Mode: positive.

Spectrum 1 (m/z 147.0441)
65.0391   27
88.9523   21
91.0542   865 C7H7+
92.0577   29
97.0075   36
118.0649   30
119.0491   957 C8H7O+
119.0860   37
120.0526   26
121.0348   21
122.0189   112
123.0226   31
123.9646   32
124.0148   153
128.9512   21
130.0077   23
130.0286   41
147.0439   999 precursor
Best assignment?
Composition C9H7O2+; not identified further. Retention 2.9 min.

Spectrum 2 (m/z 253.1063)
107.0490   70 C7H7O+
107.0860   52 C8H11+
146.9956   48
147.0446   54 C9H7O2+
151.0388   64 C8H7O3+
157.0648   75 C11H9O+
161.0960   100 C11H13O+
171.0801   688 C12H11O+
189.0913   227 C12H13O2+
199.0748   120 C13H11O2+
207.1015   78 C12H15O3+
217.0861   251 C13H13O3+
220.1335   225
222.0105   63
234.1482   71
235.0964   999 C13H15O4+
245.7921   64
253.1062   584 precursor
Identity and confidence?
Tentative composition C13H17O5+. Retention 3.3 min.

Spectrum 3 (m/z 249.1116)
71.0495   62 C4H7O+
72.1019   50
80.9982   58
99.0438   79 C5H7O2+
107.0490   105 C7H7O+
133.0646   466 C9H9O+
133.8240   52
135.0439   63 C8H7O2+
144.0566   54
145.0648   216 C10H9O+
147.0436   76 C9H7O2+
147.0802   242 C10H11O+
151.0394   406 C8H7O3+
157.0647   313 C11H9O+
157.1013   91 C12H13+
159.0804   55 C11H11O+
161.0598   261 C10H9O2+
167.0847   88 C13H11+
171.0803   220 C12H11O+
179.0703   79 C10H11O3+
185.0958   999 C13H13O+
186.0997   59
195.0804   130 C14H11O+
203.1072   86 C13H15O2+
213.0914   204 C14H13O2+
221.1174   118 C13H17O3+
249.1119   260 precursor
Identity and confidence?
Composition C14H17O4+; not identified further. Retention 3.6 min.

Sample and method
Sample origin: Homo sapiens
MS platform: Q Exactive
Study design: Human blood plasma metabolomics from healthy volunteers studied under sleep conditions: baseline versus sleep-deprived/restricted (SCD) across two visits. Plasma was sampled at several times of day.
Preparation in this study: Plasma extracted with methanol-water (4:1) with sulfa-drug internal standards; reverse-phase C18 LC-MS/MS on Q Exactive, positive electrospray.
This injection: time: Visit1; method: C18 positive mode Q Exactive; clinical group: sleep deprivation; extract: methanol-water (4:1); material: blood plasma; sampling clock time: 11:15
Project: ONR Primary - Human-Plasma
